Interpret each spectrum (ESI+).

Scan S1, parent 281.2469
[[281.246, 281][C18H33O2+ precursor] [263.236, 207][C18H31O+ (H2O lost)] [253.254, 356] [245.227, 191][C18H29+ (2 H2O lost)] [235.240, 104][C17H31+ (CH2O2 lost)] [147.117, 90][C11H15+] [142.132, 152] [141.127, 999][C9H17O+] [133.100, 136][C10H13+] [123.117, 403][C9H15+] [121.100, 92][C9H13+] [111.117, 240][C8H15+] [109.101, 172][C8H13+] [107.085, 220][C8H11+] [97.102, 291][C7H13+] [95.085, 293][C7H11+] [83.086, 310][C6H11+] [81.070, 545][C6H9+]]
Annotation: Composition C18H33O2+; not identified further. Confidence 1.00. tR 397 s.

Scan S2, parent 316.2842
[[300.262, 257] [299.257, 999][C18H35O3+ (NH3 lost)] [281.245, 120] [263.234, 142] [253.250, 77] [245.223, 58] [141.127, 192][C9H17O+] [111.114, 57] [109.101, 57][C8H13+] [107.085, 71][C8H11+] [97.100, 48][C7H13+] [83.086, 61][C6H11+]]
Annotation: Composition C18H38NO3+; not identified further. This ion alone may not settle the call. Confidence 0.92. tR 398 s.

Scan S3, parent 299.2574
[[299.257, 999][C18H35O3+ precursor] [281.246, 179][C18H33O2+ (H2O lost)] [263.236, 177][C18H31O+ (2 H2O lost)] [254.255, 43] [253.252, 223][C17H33O+ (CH2O2 lost)] [245.225, 142][C18H29+ (3 H2O lost)] [235.241, 41][C17H31+ (CH2O2 + H2O lost)] [179.142, 45] [141.127, 348][C9H17O+] [125.132, 58][C9H17+] [123.116, 100][C9H15+] [111.117, 86][C8H15+] [109.101, 67][C8H13+] [107.085, 47][C8H11+] [97.101, 126][C7H13+] [95.085, 69][C7H11+] [83.085, 87][C6H11+] [81.070, 89][C6H9+]]
Annotation: Composition C18H35O3+; not identified further. Likely class: Fatty Acyls. Confidence 1.00. tR 398 s.

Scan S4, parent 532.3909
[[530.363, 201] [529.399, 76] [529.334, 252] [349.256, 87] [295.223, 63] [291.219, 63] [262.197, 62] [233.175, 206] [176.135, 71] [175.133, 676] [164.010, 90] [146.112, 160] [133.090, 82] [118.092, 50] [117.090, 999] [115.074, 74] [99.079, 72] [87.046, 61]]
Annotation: Unknown. tR 420 s.

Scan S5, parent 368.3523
[[368.352, 999][C23H46NO2+ precursor] [352.377, 29] [350.345, 21] [350.301, 21] [345.850, 22] [300.275, 26] [288.188, 23] [253.250, 35] [229.143, 25] [186.065, 22] [175.147, 52][C13H19+] [165.163, 20][C12H21+] [141.130, 25] [138.060, 26] [88.112, 424][C5H14N+] [86.095, 90][C5H12N+] [83.084, 30] [75.061, 30]]
Annotation: Composition C23H46NO2+; not identified further. Confidence 0.98. tR 436 s.

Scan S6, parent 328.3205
[[328.320, 999][C20H42NO2+ precursor] [326.388, 12] [326.305, 14] [312.337, 11] [312.307, 15] [311.297, 75] [311.259, 10] [310.309, 149][C20H40NO+ (H2O lost)] [280.297, 10] [267.267, 9][C18H35O+ (C2H7NO lost)] [253.281, 10] [172.142, 7] [141.075, 7] [113.132, 10][C8H17+] [97.100, 29][C7H13+] [95.085, 27][C7H11+] [85.065, 10][C5H9O+] [75.001, 7]]
Annotation: Likely formula C20H41NO2 ([M+H]+, ion C20H42NO2+). Confidence 0.95. tR 443 s.
Structure candidates for C20H41NO2 [M+H]+, most likely first: NAE 18:0, CCCCCCCCCCCCCCCCCC(=O)NCCO (0.26); none of these (0.74)

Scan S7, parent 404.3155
[[404.316, 121][C25H42NO3+ precursor] [283.264, 202] [167.091, 46] [166.086, 999][C9H12NO2+] [121.083, 72] [120.081, 484][C8H10N+]]
Annotation: [M+H]+ of Phe-C16:0 (C25H41NO3); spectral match. CCCCCCCCCCCCCCCC(=O)NC(Cc1ccccc1)C(=O)O The spectrum does not place double bonds or branches. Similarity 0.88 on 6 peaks. tR 449 s.

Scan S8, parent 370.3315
[[370.337, 223] [352.314, 52] [324.326, 94][C21H42NO+ (CH2O2 lost)] [274.258, 44] [257.227, 51][C19H29+] [133.103, 104] [132.101, 999][C6H14NO2+] [99.116, 40][C7H15+] [86.096, 689][C5H12N+]]
Annotation: Likely formula C22H43NO3 ([M+H]+, ion C22H44NO3+). Likely class: Carboxylic acids and derivatives. Confidence 0.95. tR 450 s.
Structure candidates for C22H43NO3 [M+H]+, most likely first: Leu-C16:0, CCCCCCCCCCCCCCCC(=O)NC(CC(C)C)C(=O)O (0.38); N-Palmitoyl isoleucine, CCCCCCCCCCCCCCCC(=O)NC(C(=O)O)C(C)CC (0.15); none of these (0.47)

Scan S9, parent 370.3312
[[370.330, 205][C22H44NO3+ precursor] [352.320, 43][C22H42NO2+ (H2O lost)] [324.324, 80][C21H42NO+ (CH2O2 lost)] [133.104, 45] [132.102, 999][C6H14NO2+] [86.096, 482][C5H12N+]]
Annotation: Likely formula C22H43NO3 ([M+H]+, ion C22H44NO3+). Likely class: Carboxylic acids and derivatives. Confidence 0.97. tR 451 s.
Structure candidates for C22H43NO3 [M+H]+, most likely first: Leu-C16:0, CCCCCCCCCCCCCCCC(=O)NC(CC(C)C)C(=O)O (0.39); N-Palmitoyl isoleucine, CCCCCCCCCCCCCCCC(=O)NC(C(=O)O)C(C)CC (0.15); none of these (0.46)

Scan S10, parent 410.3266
[[410.326, 999][C24H44NO4+ precursor] [393.316, 41] [392.315, 179][C24H42NO3+ (H2O lost)] [364.321, 48][C23H42NO2+ (CH2O2 lost)] [348.324, 41][C23H42NO+ (CH2O3 lost)] [299.260, 70][C21H33N+•] [263.234, 24] [253.253, 49][C17H33O+] [252.194, 43][C15H26NO2+] [245.229, 24] [208.205, 33][C14H26N+] [141.126, 91] [130.085, 26][C6H12NO2+] [123.116, 34][C9H15+] [111.120, 24] [95.084, 20] [84.082, 20][C5H10N+] [83.085, 19][C6H11+]]
Annotation: Composition C24H44NO4+; not identified further. Confidence 0.90. tR 455 s.

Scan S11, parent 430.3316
[[430.331, 214][C27H44NO3+ precursor] [428.374, 89] [283.261, 303][C18H35O2+] [167.090, 67] [166.086, 999][C9H12NO2+] [149.061, 42] [121.083, 63] [120.081, 937][C8H10N+]]
Annotation: Likely formula C27H43NO3 ([M+H]+, ion C27H44NO3+). Likely class: Carboxylic acids and derivatives. Confidence 0.97. tR 457 s.

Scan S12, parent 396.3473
[[396.348, 320][C24H46NO3+ precursor] [350.340, 83][C23H44NO+ (CH2O2 lost)] [265.254, 69] [133.107, 51] [132.101, 999][C6H14NO2+] [86.097, 509][C5H12N+]]
Annotation: Lipid FA 18:1 amide of leucine (C24H45NO3, [M+H]+), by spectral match. The chain is known only by its carbons and double bonds. Belongs to N-acyl amide. tR 458 s.

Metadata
Species: Homo sapiens
MS platform: maXis
Study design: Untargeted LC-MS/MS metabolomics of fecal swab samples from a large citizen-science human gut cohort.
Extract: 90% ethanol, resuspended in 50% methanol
Clinical group: unhealthy (not otherwise specified)
Material: feces
Dataset: AmericanGut3K dataset
